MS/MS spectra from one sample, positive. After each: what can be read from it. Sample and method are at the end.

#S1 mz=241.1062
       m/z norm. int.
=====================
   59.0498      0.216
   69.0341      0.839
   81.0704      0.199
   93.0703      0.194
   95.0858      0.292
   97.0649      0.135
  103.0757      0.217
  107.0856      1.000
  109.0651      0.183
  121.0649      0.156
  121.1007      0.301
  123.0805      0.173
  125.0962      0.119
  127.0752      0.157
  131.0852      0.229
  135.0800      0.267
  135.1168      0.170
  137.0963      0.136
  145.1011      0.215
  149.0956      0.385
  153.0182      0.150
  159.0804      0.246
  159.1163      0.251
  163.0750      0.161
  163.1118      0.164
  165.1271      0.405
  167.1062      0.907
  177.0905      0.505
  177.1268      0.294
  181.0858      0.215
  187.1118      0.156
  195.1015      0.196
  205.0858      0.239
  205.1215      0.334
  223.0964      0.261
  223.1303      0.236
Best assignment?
C12H17O5+; most likely C12H16O5 as [M+H]+. No structure assigned. (p = 0.93). It comes off at 7.9 min.
Peak assignments: 59.0498 = C3H7O+ | 69.0341 = C4H5O+ | 81.0704 = C6H9+ | 93.0703 = C7H9+ | 95.0858 = C7H11+ | 97.0649 = C6H9O+ | 103.0757 = C5H11O2+ | 107.0856 = C8H11+ | 109.0651 = C7H9O+ | 121.0649 = C8H9O+ | 121.1007 = C9H13+ | 123.0805 = C8H11O+ | 125.0962 = C8H13O+ | 127.0752 = C7H11O2+ | 131.0852 = C10H11+ | 135.0800 = C9H11O+ | 135.1168 = C10H15+ | 137.0963 = C9H13O+ | 145.1011 = C11H13+ (CH4O5 lost) | 149.0956 = C10H13O+ (C2H4O4 lost) | 153.0182 = C7H5O4+ (C5H12O lost) | 159.0804 = C11H11O+ (CH6O4 lost) | 163.0750 = C10H11O2+ (C2H6O3 lost) | 163.1118 = C11H15O+ (CH2O4 lost) | 167.1062 = C10H15O2+ (C2H2O3 lost) | 177.0905 = C11H13O2+ (CH2O2 + H2O lost) | 181.0858 = C10H13O3+ (C2H4O2 lost) | 195.1015 = C11H15O3+ (CH2O2 lost) | 205.0858 = C12H13O3+ (2 H2O lost) | 223.0964 = C12H15O4+ (H2O lost)

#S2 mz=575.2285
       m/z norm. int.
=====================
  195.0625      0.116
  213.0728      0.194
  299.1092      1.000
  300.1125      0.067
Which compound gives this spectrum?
The ion is C24H40NaO14+. (p = 0.98). It comes off at 7.9 min.
Peak assignments: 195.0625 = C8H12NaO4+ | 213.0728 = C8H14NaO5+ | 299.1092 = C12H20NaO7+

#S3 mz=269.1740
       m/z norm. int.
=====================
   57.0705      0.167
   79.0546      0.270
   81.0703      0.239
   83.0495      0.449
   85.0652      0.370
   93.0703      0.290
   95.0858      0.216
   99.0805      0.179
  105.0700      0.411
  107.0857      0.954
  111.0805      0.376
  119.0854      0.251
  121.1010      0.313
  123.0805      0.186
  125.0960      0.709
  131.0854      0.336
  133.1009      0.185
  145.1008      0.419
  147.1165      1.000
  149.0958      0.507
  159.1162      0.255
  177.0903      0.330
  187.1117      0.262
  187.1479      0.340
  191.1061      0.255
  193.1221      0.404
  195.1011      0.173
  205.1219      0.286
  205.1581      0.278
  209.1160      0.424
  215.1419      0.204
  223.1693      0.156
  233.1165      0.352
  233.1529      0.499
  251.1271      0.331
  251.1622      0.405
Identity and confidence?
The ion is C15H25O4+. (p = 1.00). It comes off at 7.9 min.
Peak assignments: 57.0705 = C4H9+ | 79.0546 = C6H7+ | 81.0703 = C6H9+ | 83.0495 = C5H7O+ | 85.0652 = C5H9O+ | 93.0703 = C7H9+ | 95.0858 = C7H11+ | 99.0805 = C6H11O+ | 105.0700 = C8H9+ | 107.0857 = C8H11+ | 111.0805 = C7H11O+ | 119.0854 = C9H11+ | 121.1010 = C9H13+ | 123.0805 = C8H11O+ | 125.0960 = C8H13O+ | 131.0854 = C10H11+ | 133.1009 = C10H13+ | 145.1008 = C11H13+ | 147.1165 = C11H15+ | 149.0958 = C10H13O+ | 159.1162 = C12H15+ | 187.1117 = C13H15O+ (C2H10O3 lost) | 187.1479 = C14H19+ (CH6O4 lost) | 191.1061 = C12H15O2+ (C3H10O2 lost) | 193.1221 = C12H17O2+ (C3H8O2 lost) | 195.1011 = C11H15O3+ (C4H10O lost) | 205.1219 = C13H17O2+ (C2H8O2 lost) | 205.1581 = C14H21O+ (CH2O2 + H2O lost) | 223.1693 = C14H23O2+ (CH2O2 lost) | 233.1529 = C15H21O2+ (2 H2O lost)

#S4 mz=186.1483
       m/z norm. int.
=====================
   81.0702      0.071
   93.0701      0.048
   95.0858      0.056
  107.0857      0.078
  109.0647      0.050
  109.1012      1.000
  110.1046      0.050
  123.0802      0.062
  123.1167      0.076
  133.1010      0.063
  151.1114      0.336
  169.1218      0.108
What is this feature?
C10H20NO2+; most likely C10H16O2 as [M+NH4]+. No structure assigned. (p = 0.74). It comes off at 7.9 min.
Structure candidates for C10H16O2 [M+NH4]+, most likely first: UNII-X12NB2ST6R, CCC=CCCC1CCC(=O)O1 32% | not listed 68%
Peak assignments: 81.0702 = C6H9+ | 93.0701 = C7H9+ (C3H11NO2 lost) | 95.0858 = C7H11+ (C3H9NO2 lost) | 107.0857 = C8H11+ (C2H9NO2 lost) | 109.0647 = C7H9O+ (C3H11NO lost) | 109.1012 = C8H13+ (C2H7NO2 lost) | 123.0802 = C8H11O+ (C2H9NO lost) | 123.1167 = C9H15+ (CH5NO2 lost) | 133.1010 = C10H13+ (2 H2O + NH3 lost) | 151.1114 = C10H15O+ (H2O + NH3 lost) | 169.1218 = C10H17O2+ (NH3 lost)

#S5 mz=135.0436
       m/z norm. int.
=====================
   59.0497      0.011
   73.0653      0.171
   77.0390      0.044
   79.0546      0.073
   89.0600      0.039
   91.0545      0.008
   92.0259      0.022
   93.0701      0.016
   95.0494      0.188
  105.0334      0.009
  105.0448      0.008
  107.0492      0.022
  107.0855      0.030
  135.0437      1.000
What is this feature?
The ion is C8H7O2+. (p = 1.00). It comes off at 7.9 min.
Peak assignments: 77.0390 = C6H5+ (C2H2O2 lost) | 79.0546 = C6H7+ (C2O2 lost) | 91.0545 = C7H7+ (CO2 lost) | 92.0259 = C6H4O+• | 105.0334 = C7H5O+ (CH2O lost) | 107.0492 = C7H7O+ (CO lost) | 135.0437 = C8H7O2+ precursor

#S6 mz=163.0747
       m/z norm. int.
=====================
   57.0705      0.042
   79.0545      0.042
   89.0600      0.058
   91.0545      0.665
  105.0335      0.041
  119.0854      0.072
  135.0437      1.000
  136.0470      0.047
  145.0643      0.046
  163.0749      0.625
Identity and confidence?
The ion is C10H11O2+. (p = 1.00). It comes off at 8.0 min.
Peak assignments: 79.0545 = C6H7+ (C4H4O2 lost) | 91.0545 = C7H7+ (C3H4O2 lost) | 105.0335 = C7H5O+ (C3H6O lost) | 119.0854 = C9H11+ (CO2 lost) | 135.0437 = C8H7O2+ (C2H4 lost) | 145.0643 = C10H9O+ (H2O lost) | 163.0749 = C10H11O2+ precursor

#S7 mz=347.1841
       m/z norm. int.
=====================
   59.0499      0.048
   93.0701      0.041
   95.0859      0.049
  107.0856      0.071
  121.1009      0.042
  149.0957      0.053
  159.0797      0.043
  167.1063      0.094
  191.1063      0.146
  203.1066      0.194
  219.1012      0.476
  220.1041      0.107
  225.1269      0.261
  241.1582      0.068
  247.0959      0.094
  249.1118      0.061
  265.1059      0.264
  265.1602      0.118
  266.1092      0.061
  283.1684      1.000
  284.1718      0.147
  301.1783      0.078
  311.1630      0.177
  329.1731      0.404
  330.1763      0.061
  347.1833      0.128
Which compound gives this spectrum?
The ion is C20H27O5+. (p = 1.00). It comes off at 8.0 min.
Structure candidates for C20H26O5 [M+H]+, most likely first: CC(CO)c1ccc2c(c1)C(=O)CC1C(C)(C(=O)O)CCC(O)C21C 11% | CC(O)(CO)c1ccc2c(c1)C(=O)CC1C(C)(C(=O)O)CCCC21C 4% | not listed 85%
Peak assignments: 59.0499 = C3H7O+ | 93.0701 = C7H9+ | 95.0859 = C7H11+ | 107.0856 = C8H11+ | 121.1009 = C9H13+ | 149.0957 = C10H13O+ | 159.0797 = C11H11O+ | 167.1063 = C10H15O2+ | 191.1063 = C12H15O2+ | 203.1066 = C13H15O2+ | 219.1012 = C13H15O3+ | 225.1269 = C16H17O+ | 241.1582 = C17H21O+ | 247.0959 = C14H15O4+ | 249.1118 = C14H17O4+ (C6H10O lost) | 265.1059 = C14H17O5+ (C6H10 lost) | 265.1602 = C19H21O+ (CH6O4 lost) | 283.1684 = C19H23O2+ (CH2O2 + H2O lost) | 311.1630 = C20H23O3+ (2 H2O lost) | 347.1833 = C20H27O5+ precursor

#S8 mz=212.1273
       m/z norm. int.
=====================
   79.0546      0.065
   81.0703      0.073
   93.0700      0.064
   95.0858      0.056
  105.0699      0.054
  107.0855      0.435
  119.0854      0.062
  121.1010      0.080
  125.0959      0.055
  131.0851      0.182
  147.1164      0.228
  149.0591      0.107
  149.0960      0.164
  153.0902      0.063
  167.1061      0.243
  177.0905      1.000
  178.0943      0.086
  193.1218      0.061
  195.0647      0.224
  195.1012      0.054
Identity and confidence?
C11H18NO3+; most likely C11H14O3 as [M+NH4]+. No structure assigned. (p = 0.98). It comes off at 8.0 min.
Peak assignments: 79.0546 = C6H7+ | 81.0703 = C6H9+ | 93.0700 = C7H9+ | 95.0858 = C7H11+ | 105.0699 = C8H9+ | 107.0855 = C8H11+ | 119.0854 = C9H11+ (C2H7NO3 lost) | 121.1010 = C9H13+ (C2H5NO3 lost) | 125.0959 = C8H13O+ (C3H5NO2 lost) | 131.0851 = C10H11+ (CH7NO3 lost) | 149.0591 = C9H9O2+ (C2H9NO lost) | 149.0960 = C10H13O+ (CH5NO2 lost) | 153.0902 = C9H13O2+ (C2H5NO lost) | 167.1061 = C10H15O2+ (CH3NO lost) | 177.0905 = C11H13O2+ (H2O + NH3 lost) | 195.1012 = C11H15O3+ (NH3 lost)

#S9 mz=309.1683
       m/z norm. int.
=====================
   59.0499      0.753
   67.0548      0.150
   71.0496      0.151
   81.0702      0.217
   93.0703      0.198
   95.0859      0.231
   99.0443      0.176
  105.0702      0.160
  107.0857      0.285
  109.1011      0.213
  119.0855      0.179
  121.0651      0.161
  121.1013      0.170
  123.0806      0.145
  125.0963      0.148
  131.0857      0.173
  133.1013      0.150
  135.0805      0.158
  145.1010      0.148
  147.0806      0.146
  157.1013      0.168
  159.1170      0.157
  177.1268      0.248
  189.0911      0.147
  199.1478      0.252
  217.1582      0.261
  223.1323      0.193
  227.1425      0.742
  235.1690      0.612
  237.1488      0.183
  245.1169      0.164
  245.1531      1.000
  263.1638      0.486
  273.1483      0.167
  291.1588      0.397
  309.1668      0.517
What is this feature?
Unassigned. It comes off at 8.0 min.

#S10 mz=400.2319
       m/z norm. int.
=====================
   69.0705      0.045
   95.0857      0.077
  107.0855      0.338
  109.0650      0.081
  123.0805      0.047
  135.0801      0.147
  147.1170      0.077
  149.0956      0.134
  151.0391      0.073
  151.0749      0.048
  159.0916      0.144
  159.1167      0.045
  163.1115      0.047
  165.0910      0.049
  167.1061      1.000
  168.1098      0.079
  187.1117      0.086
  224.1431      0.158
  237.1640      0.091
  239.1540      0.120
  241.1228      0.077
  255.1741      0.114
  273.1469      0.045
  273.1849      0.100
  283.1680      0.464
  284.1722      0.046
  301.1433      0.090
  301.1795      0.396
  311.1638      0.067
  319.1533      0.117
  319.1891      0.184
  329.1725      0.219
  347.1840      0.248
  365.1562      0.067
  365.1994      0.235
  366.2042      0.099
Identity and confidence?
C20H34NO7+; most likely C20H30O7 as [M+NH4]+. No structure assigned. (p = 0.97). It comes off at 8.0 min.
Peak assignments: 69.0705 = C5H9+ | 95.0857 = C7H11+ | 107.0855 = C8H11+ | 109.0650 = C7H9O+ | 123.0805 = C8H11O+ | 135.0801 = C9H11O+ | 147.1170 = C11H15+ | 149.0956 = C10H13O+ | 151.0391 = C8H7O3+ | 151.0749 = C9H11O2+ | 159.1167 = C12H15+ | 163.1115 = C11H15O+ | 165.0910 = C10H13O2+ | 167.1061 = C10H15O2+ | 187.1117 = C13H15O+ | 237.1640 = C18H21+ | 255.1741 = C18H23O+ | 273.1849 = C18H25O2+ | 283.1680 = C19H23O2+ | 301.1433 = C18H21O4+ (C2H13NO3 lost) | 301.1795 = C19H25O3+ (CH9NO4 lost) | 311.1638 = C20H23O3+ (H11NO4 lost) | 319.1533 = C18H23O5+ (C2H11NO2 lost) | 319.1891 = C19H27O4+ (CH7NO3 lost) | 347.1840 = C20H27O5+ (2 H2O + NH3 lost)

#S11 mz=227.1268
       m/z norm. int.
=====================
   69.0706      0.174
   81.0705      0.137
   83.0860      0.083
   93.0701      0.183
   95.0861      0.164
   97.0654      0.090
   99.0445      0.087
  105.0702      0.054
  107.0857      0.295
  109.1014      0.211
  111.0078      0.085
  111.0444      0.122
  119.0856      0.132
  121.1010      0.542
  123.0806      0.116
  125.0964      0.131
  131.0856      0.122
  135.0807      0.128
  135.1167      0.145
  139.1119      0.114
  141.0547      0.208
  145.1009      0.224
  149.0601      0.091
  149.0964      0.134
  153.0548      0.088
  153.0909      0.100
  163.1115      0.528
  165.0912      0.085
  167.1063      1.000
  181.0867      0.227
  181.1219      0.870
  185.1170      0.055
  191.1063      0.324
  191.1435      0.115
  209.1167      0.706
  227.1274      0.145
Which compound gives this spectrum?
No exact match. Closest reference: 5-(6-Methyl-6-hydroxyheptyl)furan-2(5H)-one, CC(C)(O)CCCCCC1C=CC(=O)O1 ([M+H-H2O]+ 195.1380), shifted by +31.9898 (+O2). Ion formula C12H19O4+. The link is tentative. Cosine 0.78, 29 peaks. It comes off at 8.0 min.
Peak assignments: 69.0706 = C5H9+ | 81.0705 = C6H9+ | 83.0860 = C6H11+ | 93.0701 = C7H9+ | 95.0861 = C7H11+ | 97.0654 = C6H9O+ | 99.0445 = C5H7O2+ | 105.0702 = C8H9+ | 107.0857 = C8H11+ | 109.1014 = C8H13+ | 111.0444 = C6H7O2+ | 119.0856 = C9H11+ | 121.1010 = C9H13+ | 131.0856 = C10H11+ (C2H8O4 lost) | 135.0807 = C9H11O+ (C3H8O3 lost) | 135.1167 = C10H15+ (C2H4O4 lost) | 141.0547 = C7H9O3+ (C5H10O lost) | 149.0601 = C9H9O2+ (C3H10O2 lost) | 149.0964 = C10H13O+ (C2H6O3 lost) | 153.0548 = C8H9O3+ (C4H10O lost) | 153.0909 = C9H13O2+ (C3H6O2 lost) | 165.0912 = C10H13O2+ (C2H6O2 lost) | 167.1063 = C10H15O2+ (C2H4O2 lost) | 181.0867 = C10H13O3+ (C2H6O lost) | 181.1219 = C11H17O2+ (CH2O2 lost) | 191.1063 = C12H15O2+ (2 H2O lost) | 209.1167 = C12H17O3+ (H2O lost) | 227.1274 = C12H19O4+ precursor

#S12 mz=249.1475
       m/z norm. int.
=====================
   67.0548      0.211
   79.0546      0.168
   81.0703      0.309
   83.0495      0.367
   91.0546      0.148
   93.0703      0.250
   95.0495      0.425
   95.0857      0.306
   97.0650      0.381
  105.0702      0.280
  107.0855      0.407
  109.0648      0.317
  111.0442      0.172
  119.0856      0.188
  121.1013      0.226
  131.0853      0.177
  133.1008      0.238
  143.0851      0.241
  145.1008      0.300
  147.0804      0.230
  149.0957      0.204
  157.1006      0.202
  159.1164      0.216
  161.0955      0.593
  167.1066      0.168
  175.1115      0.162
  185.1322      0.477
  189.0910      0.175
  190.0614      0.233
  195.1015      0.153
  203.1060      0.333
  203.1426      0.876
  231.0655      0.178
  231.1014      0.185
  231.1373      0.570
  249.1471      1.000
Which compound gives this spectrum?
The ion is C15H21O3+. (p = 1.00). It comes off at 8.0 min.
Peak assignments: 67.0548 = C5H7+ | 79.0546 = C6H7+ | 81.0703 = C6H9+ | 83.0495 = C5H7O+ | 91.0546 = C7H7+ | 93.0703 = C7H9+ | 95.0495 = C6H7O+ | 95.0857 = C7H11+ | 97.0650 = C6H9O+ | 105.0702 = C8H9+ | 107.0855 = C8H11+ | 109.0648 = C7H9O+ | 111.0442 = C6H7O2+ | 119.0856 = C9H11+ | 121.1013 = C9H13+ | 131.0853 = C10H11+ | 133.1008 = C10H13+ | 143.0851 = C11H11+ | 145.1008 = C11H13+ | 147.0804 = C10H11O+ | 149.0957 = C10H13O+ | 157.1006 = C12H13+ (C3H8O3 lost) | 159.1164 = C12H15+ (C3H6O3 lost) | 161.0955 = C11H13O+ (C4H8O2 lost) | 167.1066 = C10H15O2+ (C5H6O lost) | 175.1115 = C12H15O+ (C3H6O2 lost) | 185.1322 = C14H17+ (CH2O2 + H2O lost) | 189.0910 = C12H13O2+ (C3H8O lost) | 195.1015 = C11H15O3+ (C4H6 lost) | 203.1060 = C13H15O2+ (C2H6O lost) | 203.1426 = C14H19O+ (CH2O2 lost) | 231.1373 = C15H19O2+ (H2O lost) | 249.1471 = C15H21O3+ precursor

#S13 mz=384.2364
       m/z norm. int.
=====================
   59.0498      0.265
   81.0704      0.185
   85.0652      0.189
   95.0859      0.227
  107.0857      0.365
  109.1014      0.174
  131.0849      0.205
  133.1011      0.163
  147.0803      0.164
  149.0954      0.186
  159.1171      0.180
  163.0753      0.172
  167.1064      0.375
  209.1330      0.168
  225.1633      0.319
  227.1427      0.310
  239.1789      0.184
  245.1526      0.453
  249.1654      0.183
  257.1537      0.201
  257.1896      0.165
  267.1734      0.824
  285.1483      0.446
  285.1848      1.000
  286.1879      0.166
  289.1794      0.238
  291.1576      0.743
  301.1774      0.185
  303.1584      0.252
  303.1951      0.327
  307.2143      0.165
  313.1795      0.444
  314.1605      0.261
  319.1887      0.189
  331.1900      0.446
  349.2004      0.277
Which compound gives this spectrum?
The ion is C20H34NO6+. (p = 0.96). It comes off at 8.0 min.
Peak assignments: 59.0498 = C3H7O+ | 81.0704 = C6H9+ | 85.0652 = C5H9O+ | 95.0859 = C7H11+ | 107.0857 = C8H11+ | 109.1014 = C8H13+ | 131.0849 = C10H11+ | 133.1011 = C10H13+ | 147.0803 = C10H11O+ | 149.0954 = C10H13O+ | 159.1171 = C12H15+ | 163.0753 = C10H11O2+ | 167.1064 = C10H15O2+ | 209.1330 = C16H17+ | 225.1633 = C17H21+ | 239.1789 = C18H23+ | 257.1537 = C17H21O2+ | 257.1896 = C18H25O+ | 267.1734 = C19H23O+ | 285.1483 = C18H21O3+ (C2H13NO3 lost) | 285.1848 = C19H25O2+ (CH9NO4 lost) | 289.1794 = C18H25O3+ (C2H9NO3 lost) | 303.1584 = C18H23O4+ (C2H11NO2 lost) | 303.1951 = C19H27O3+ (CH7NO3 lost) | 307.2143 = C18H29NO3+• | 313.1795 = C20H25O3+ (H9NO3 lost) | 314.1605 = C15H24NO6+ (C5H10 lost) | 331.1900 = C20H27O4+ (2 H2O + NH3 lost) | 349.2004 = C20H29O5+ (H2O + NH3 lost)

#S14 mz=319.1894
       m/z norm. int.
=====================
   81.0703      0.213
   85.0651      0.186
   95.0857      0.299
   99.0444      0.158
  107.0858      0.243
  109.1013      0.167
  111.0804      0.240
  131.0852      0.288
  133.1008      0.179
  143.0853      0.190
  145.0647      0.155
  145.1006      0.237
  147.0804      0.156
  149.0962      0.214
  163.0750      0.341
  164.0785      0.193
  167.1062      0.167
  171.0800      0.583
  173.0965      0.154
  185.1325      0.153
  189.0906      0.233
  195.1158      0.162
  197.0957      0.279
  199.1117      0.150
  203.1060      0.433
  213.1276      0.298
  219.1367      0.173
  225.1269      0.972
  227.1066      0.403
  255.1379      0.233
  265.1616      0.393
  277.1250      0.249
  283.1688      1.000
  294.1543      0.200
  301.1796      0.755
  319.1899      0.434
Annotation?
The ion is C19H27O4+. (p = 0.99). It comes off at 8.0 min.
Peak assignments: 81.0703 = C6H9+ | 85.0651 = C5H9O+ | 95.0857 = C7H11+ | 99.0444 = C5H7O2+ | 107.0858 = C8H11+ | 109.1013 = C8H13+ | 111.0804 = C7H11O+ | 131.0852 = C10H11+ | 133.1008 = C10H13+ | 143.0853 = C11H11+ | 145.0647 = C10H9O+ | 145.1006 = C11H13+ | 147.0804 = C10H11O+ | 149.0962 = C10H13O+ | 163.0750 = C10H11O2+ | 167.1062 = C10H15O2+ | 171.0800 = C12H11O+ | 173.0965 = C12H13O+ | 185.1325 = C14H17+ | 189.0906 = C12H13O2+ | 199.1117 = C14H15O+ | 203.1060 = C13H15O2+ | 213.1276 = C15H17O+ | 225.1269 = C16H17O+ (C3H10O3 lost) | 255.1379 = C17H19O2+ (C2H8O2 lost) | 283.1688 = C19H23O2+ (2 H2O lost) | 301.1796 = C19H25O3+ (H2O lost) | 319.1899 = C19H27O4+ precursor

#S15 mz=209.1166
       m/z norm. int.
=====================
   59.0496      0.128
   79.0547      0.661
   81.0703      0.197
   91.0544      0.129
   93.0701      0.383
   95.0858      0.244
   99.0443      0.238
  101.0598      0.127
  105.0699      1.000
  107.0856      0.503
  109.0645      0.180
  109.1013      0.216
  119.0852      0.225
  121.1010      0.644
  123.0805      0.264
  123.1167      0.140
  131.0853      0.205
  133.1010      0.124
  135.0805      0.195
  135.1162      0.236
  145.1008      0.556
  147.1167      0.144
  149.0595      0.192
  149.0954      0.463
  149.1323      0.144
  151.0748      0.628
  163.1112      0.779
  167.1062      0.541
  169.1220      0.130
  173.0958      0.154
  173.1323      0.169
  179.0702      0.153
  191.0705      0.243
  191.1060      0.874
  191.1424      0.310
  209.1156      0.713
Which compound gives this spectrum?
No annotation. It comes off at 8.0 min.

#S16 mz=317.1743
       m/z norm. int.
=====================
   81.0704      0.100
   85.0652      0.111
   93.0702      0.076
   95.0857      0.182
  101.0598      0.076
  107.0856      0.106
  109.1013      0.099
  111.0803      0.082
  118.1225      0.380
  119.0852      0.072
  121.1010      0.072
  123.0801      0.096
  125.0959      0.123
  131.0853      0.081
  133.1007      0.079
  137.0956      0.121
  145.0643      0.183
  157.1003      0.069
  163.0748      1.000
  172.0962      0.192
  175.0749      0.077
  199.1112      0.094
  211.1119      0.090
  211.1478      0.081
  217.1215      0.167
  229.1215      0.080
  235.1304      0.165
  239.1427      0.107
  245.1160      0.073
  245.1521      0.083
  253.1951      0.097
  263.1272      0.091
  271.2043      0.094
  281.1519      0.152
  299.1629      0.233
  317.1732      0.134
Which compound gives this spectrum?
The ion is C19H25O4+. (p = 0.97). It comes off at 8.0 min.
Peak assignments: 81.0704 = C6H9+ | 85.0652 = C5H9O+ | 93.0702 = C7H9+ | 95.0857 = C7H11+ | 101.0598 = C5H9O2+ | 107.0856 = C8H11+ | 109.1013 = C8H13+ | 111.0803 = C7H11O+ | 119.0852 = C9H11+ | 121.1010 = C9H13+ | 123.0801 = C8H11O+ | 125.0959 = C8H13O+ | 131.0853 = C10H11+ | 133.1007 = C10H13+ | 137.0956 = C9H13O+ | 145.0643 = C10H9O+ | 157.1003 = C12H13+ | 163.0748 = C10H11O2+ | 175.0749 = C11H11O2+ | 199.1112 = C14H15O+ | 211.1119 = C15H15O+ | 211.1478 = C16H19+ | 217.1215 = C14H17O2+ | 229.1215 = C15H17O2+ (C4H8O2 lost) | 239.1427 = C17H19O+ (C2H6O3 lost) | 263.1272 = C15H19O4+ (C4H6 lost) | 299.1629 = C19H23O3+ (H2O lost) | 317.1732 = C19H25O4+ precursor

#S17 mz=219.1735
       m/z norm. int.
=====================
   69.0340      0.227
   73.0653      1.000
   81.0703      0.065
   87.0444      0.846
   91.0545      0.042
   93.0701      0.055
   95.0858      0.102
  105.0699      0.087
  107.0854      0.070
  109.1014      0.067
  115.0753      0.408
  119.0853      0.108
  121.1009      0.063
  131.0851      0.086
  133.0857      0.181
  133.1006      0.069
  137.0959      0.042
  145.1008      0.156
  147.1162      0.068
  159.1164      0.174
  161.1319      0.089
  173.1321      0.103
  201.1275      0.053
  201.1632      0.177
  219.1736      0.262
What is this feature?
The ion is C15H23O+. (p = 1.00). It comes off at 8.1 min.
Peak assignments: 69.0340 = C4H5O+ | 73.0653 = C4H9O+ | 81.0703 = C6H9+ | 91.0545 = C7H7+ | 93.0701 = C7H9+ | 95.0858 = C7H11+ | 105.0699 = C8H9+ | 107.0854 = C8H11+ | 109.1014 = C8H13+ | 119.0853 = C9H11+ | 121.1009 = C9H13+ (C6H10O lost) | 131.0851 = C10H11+ (C5H12O lost) | 133.1006 = C10H13+ (C5H10O lost) | 137.0959 = C9H13O+ (C6H10 lost) | 145.1008 = C11H13+ (C4H10O lost) | 147.1162 = C11H15+ (C4H8O lost) | 159.1164 = C12H15+ (C3H8O lost) | 161.1319 = C12H17+ (C3H6O lost) | 173.1321 = C13H17+ (C2H6O lost) | 201.1632 = C15H21+ (H2O lost) | 219.1736 = C15H23O+ precursor

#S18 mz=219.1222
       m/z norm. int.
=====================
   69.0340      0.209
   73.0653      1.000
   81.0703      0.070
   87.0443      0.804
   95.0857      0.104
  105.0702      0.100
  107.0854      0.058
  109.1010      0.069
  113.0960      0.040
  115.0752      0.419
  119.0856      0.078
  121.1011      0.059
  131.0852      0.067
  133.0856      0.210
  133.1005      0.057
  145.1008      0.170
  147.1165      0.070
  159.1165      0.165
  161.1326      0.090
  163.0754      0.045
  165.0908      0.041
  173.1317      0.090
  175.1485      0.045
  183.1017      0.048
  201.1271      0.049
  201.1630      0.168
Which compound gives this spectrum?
C10H19O5+; most likely C10H18O5 as [M+H]+. No structure assigned. (p = 0.97). It comes off at 8.1 min.
Structure candidates for C10H18O5 [M+H]+, most likely first: 3-(3-hydroxyhexanoyloxy)butanoic acid, CCCC(O)CC(=O)OC(C)CC(=O)O 15% | 3-(3-hydroxybutanoyloxy)hexanoic acid, CCCC(CC(=O)O)OC(=O)CC(C)O 3% | not listed 82%
Peak assignments: 69.0340 = C4H5O+ | 73.0653 = C4H9O+ | 81.0703 = C6H9+ | 87.0443 = C4H7O2+ | 95.0857 = C7H11+ | 105.0702 = C8H9+ | 107.0854 = C8H11+ | 109.1010 = C8H13+ | 113.0960 = C7H13O+ | 115.0752 = C6H11O2+ | 119.0856 = C9H11+ | 121.1011 = C9H13+ (CH6O5 lost) | 133.0856 = C6H13O3+ (C4H6O2 lost) | 165.0908 = C10H13O2+ (3 H2O lost) | 183.1017 = C10H15O3+ (2 H2O lost)

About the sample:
Listed for the study as a whole: Bacteria, Fungi
Instrument: Q Exactive Plus
Preparation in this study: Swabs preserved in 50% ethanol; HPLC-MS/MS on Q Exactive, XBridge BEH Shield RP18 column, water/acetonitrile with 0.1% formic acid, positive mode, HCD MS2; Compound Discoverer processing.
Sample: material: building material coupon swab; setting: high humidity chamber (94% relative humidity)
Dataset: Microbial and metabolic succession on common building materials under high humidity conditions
